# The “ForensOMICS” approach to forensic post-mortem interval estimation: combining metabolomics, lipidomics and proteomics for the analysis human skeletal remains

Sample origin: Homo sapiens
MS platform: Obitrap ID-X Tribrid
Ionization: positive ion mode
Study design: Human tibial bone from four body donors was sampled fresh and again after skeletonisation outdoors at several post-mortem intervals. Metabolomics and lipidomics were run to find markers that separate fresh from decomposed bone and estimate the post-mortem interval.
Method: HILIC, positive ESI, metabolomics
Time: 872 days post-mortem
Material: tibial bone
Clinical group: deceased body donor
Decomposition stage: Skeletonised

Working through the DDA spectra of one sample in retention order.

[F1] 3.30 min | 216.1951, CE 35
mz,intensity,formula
216.195,86,C12H26NO2+ precursor
181.158,56,C12H21O+ (H2O + NH3 lost)
163.147,100,C12H19+ (2 H2O + NH3 lost)
121.101,26,C9H13+ (C3H13NO2 lost)
118.946,22,
111.080,25,C7H11O+
107.085,54,C8H11+
97.101,52,C7H13+
97.065,23,C6H9O+
95.085,25,C7H11+
85.957,22,
83.085,97,C6H11+
81.070,53,C6H9+
71.055,20,
69.070,54,C5H9+
60.019,22,
55.054,100,C4H7+
52.906,28,
-> The ion is C12H26NO2+.

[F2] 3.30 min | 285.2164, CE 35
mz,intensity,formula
285.216,100,C15H29N2O3+ precursor
150.194,6,
125.867,6,
125.070,6,C6H9N2O+
99.091,8,C5H11N2+
97.101,6,C7H13+
95.085,7,C7H11+
85.064,9,C5H9O+
81.070,6,C6H9+
57.033,5,C3H5O+
-> Ion formula probably C15H29N2O3+.

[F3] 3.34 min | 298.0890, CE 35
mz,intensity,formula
298.089,100,C11H17NNaO7+ precursor
226.068,35,C8H13NNaO5+ (C3H4O2 lost)
208.057,11,C8H11NNaO4+ (C3H6O3 lost)
207.067,4,
159.083,4,
87.044,12,C4H7O2+
-> The ion is C11H17NNaO7+.
Possible structures for C11H17NO7 [M+Na]+ (probability): 0.26 CC(O)=NC1C2OCC(O2)C(O)C1OC(C)C(=O)O; 0.05 CC(=O)NC1C2COC(O2)C(O)C1OC(C)C(=O)O; 0.69 other

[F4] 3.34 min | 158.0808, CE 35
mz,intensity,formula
158.081,8,C7H12NO3+ precursor
140.070,4,C7H10NO2+ (H2O lost)
116.070,48,C5H10NO2+ (C2H2O lost)
112.075,16,C6H10NO+ (CH2O2 lost)
99.044,4,
98.060,100,C5H8NO+ (C2H4O2 lost)
71.049,5,
70.065,57,C4H8N+ (C3H4O3 lost)
57.033,8,
56.049,29,C3H6N+
55.054,5,C4H7+
55.018,29,C3H3O+
-> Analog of 1-Acetylpiperidine-4-carboxylic acid (CC(=O)N1CCC(C(=O)O)CC1); mass difference -14.0157, -CH2. Formula C7H11NO3, [M+H]+. Suggests one CH2 fewer (demethylated form or lower homolog). The formula is firmer than the structure.

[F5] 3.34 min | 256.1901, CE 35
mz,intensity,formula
256.190,100,C14H26NO3+ precursor
238.179,22,C14H24NO2+ (H2O lost)
220.169,34,C14H22NO+ (2 H2O lost)
192.174,7,C13H22N+ (CH2O2 + H2O lost)
178.158,16,C12H20N+ (C2H6O3 lost)
140.048,7,
136.075,17,C8H10NO+
94.065,9,C6H8N+
89.086,6,
89.059,9,
86.096,6,C5H12N+
83.068,6,
80.049,6,C5H6N+
57.044,6,
-> The ion is C14H26NO3+.

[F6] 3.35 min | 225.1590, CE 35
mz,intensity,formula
225.159,86,C12H21N2O2+ precursor
207.148,100,C12H19N2O+ (H2O lost)
179.153,22,C11H19N2+ (CH2O2 lost)
123.091,4,
110.083,4,
109.075,12,C6H9N2+
98.060,4,
96.068,29,
95.060,13,C5H7N2+
-> Likely formula C12H20N2O2 ([M+H]+, ion C12H21N2O2+).
Possible structures for C12H20N2O2 [M+H]+ (probability): 0.15 8-(1-methylimidazol-2-yl)octanoic acid, Cn1ccnc1CCCCCCCC(=O)O; 0.85 other

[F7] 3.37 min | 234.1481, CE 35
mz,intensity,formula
234.148,100,C14H20NO2+ precursor
202.187,3,
199.869,3,
179.840,3,
174.127,4,C12H16N+ (C2H4O2 lost)
169.102,3,
152.037,4,
147.104,5,C10H13N+•
133.088,16,
132.080,8,C9H10N+
117.009,3,
92.085,4,
69.069,4,C5H9+
-> The ion is C14H20NO2+.

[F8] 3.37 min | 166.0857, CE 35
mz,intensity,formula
166.086,100,C9H12NO2+ precursor
148.075,12,C9H10NO+ (H2O lost)
133.125,8,
124.086,25,
120.080,25,C8H10N+ (CH2O2 lost)
107.072,72,C7H9N+•
98.105,10,
57.032,8,
56.998,9,
-> Likely formula C9H11NO2 ([M+H]+, ion C9H12NO2+).

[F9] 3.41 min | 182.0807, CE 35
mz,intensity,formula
182.081,10,C9H12NO3+ precursor
164.070,43,C9H10NO2+ (H2O lost)
136.075,100,C8H10NO+ (CH2O2 lost)
126.054,13,C6H8NO2+ (C3H4O lost)
117.057,4,
108.044,5,C6H6NO+ (C3H6O2 lost)
80.049,3,
-> Likely formula C9H11NO3 ([M+H]+, ion C9H12NO3+).

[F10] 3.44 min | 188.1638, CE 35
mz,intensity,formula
188.164,18,C10H22NO2+ precursor
142.122,100,C8H16NO+ (C2H6O lost)
128.143,52,C8H18N+ (C2H4O2 lost)
127.099,9,
127.064,4,
107.049,4,
86.060,17,C4H8NO+
72.080,7,C4H10N+
58.065,6,C3H8N+
55.054,12,C4H7+
-> Likely formula C10H21NO2 ([M+H]+, ion C10H22NO2+).

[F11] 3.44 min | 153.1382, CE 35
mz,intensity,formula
153.138,5,C9H17N2+ precursor
136.111,25,C9H14N+ (NH3 lost)
108.080,4,
94.065,12,C6H8N+ (C3H9N lost)
82.065,19,C5H8N+ (C4H9N lost)
72.080,100,C4H10N+ (C5H7N lost)
-> The ion is C9H17N2+.

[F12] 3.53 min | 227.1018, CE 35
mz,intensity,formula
209.164,12,
183.192,8,
180.003,8,
128.070,100,C6H10NO2+ (C4H5NO2 lost)
100.112,21,
84.080,14,C5H10N+
55.054,10,C4H7+
-> The ion is C10H15N2O4+.

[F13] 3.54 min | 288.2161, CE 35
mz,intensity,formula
288.216,69,C15H30NO4+ precursor
228.195,100,C13H26NO2+ (C2H4O2 lost)
210.184,5,C13H24NO+ (C2H6O3 lost)
172.133,9,C9H18NO2+
154.122,11,C9H16NO+
95.085,4,
88.112,4,
71.085,4,
-> The ion is C15H30NO4+.

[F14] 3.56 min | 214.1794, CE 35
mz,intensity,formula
214.179,50,C12H24NO2+ precursor
154.158,100,C10H20N+ (C2H4O2 lost)
95.085,7,C7H11+
88.039,5,C3H6NO2+
81.069,7,C6H9+
70.065,4,
69.069,8,C5H9+
57.069,3,
56.049,4,C3H6N+
55.054,4,
-> Likely formula C12H23NO2 ([M+H]+, ion C12H24NO2+).
Possible structures for C12H23NO2 [M+H]+ (probability): 0.32 3-aminododec-6-enoic acid, CCCCCC=CCCC(N)CC(=O)O; 0.68 other

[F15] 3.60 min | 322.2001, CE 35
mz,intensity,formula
322.200,100,C18H28NO4+ precursor
304.189,22,C18H26NO3+ (H2O lost)
283.109,9,
262.179,79,C16H24NO2+ (C2H4O2 lost)
119.884,8,
108.095,8,
105.069,70,C8H9+
-> Likely formula C18H27NO4 ([M+H]+, ion C18H28NO4+).

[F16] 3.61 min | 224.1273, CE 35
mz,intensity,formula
224.127,94,C12H18NO3+ precursor
206.117,100,C12H16NO2+ (H2O lost)
199.890,7,
198.768,8,
178.122,43,C11H16NO+ (CH2O2 lost)
136.075,8,C8H10NO+ (C4H8O2 lost)
123.067,38,C7H9NO+•
122.059,16,C7H8NO+
118.841,7,
109.052,17,C6H7NO+•
105.136,8,
94.873,7,
94.064,9,C6H8N+
72.021,7,
59.919,7,
58.968,7,
-> The ion is C12H18NO3+.

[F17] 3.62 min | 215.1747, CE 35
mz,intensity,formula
215.174,100,C11H23N2O2+ precursor
198.148,29,C11H20NO2+ (NH3 lost)
197.164,21,C11H21N2O+ (H2O lost)
155.161,6,
152.143,33,C10H18N+ (CH5NO2 lost)
135.116,7,C10H15+ (CH8N2O2 lost)
126.054,19,
123.106,7,
98.060,86,C5H8NO+
96.080,9,C6H10N+
93.069,7,C7H9+
85.938,7,
70.065,44,C4H8N+
69.069,8,C5H9+
-> Likely formula C11H22N2O2 ([M+H]+, ion C11H23N2O2+).

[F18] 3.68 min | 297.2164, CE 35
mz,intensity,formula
297.216,28,C16H29N2O3+ precursor
280.190,28,C16H26NO3+ (NH3 lost)
279.206,42,C16H27N2O2+ (H2O lost)
238.143,21,C13H20NO3+ (C3H9N lost)
210.148,10,C12H20NO2+ (C4H9NO lost)
200.804,7,
199.220,8,
149.119,13,C10H15N+•
135.116,9,C10H15+
110.059,6,C6H8NO+
95.085,10,C7H11+
85.877,7,
81.070,15,C6H9+
73.103,8,
72.080,100,C4H10N+
70.065,13,C4H8N+
69.070,8,C5H9+
67.054,9,C5H7+
-> The ion is C16H29N2O3+.
Possible structures (probability): 0.05 Moxisylyte, CC(=O)Oc1cc(C(C)C)c(OCCN(C)C)cc1C as [M+NH4]+; 0.05 C=C(CCCCCC(=O)O)C(=C)CC(=O)NCCCCN as [M+H]+ (in silico); 0.90 other
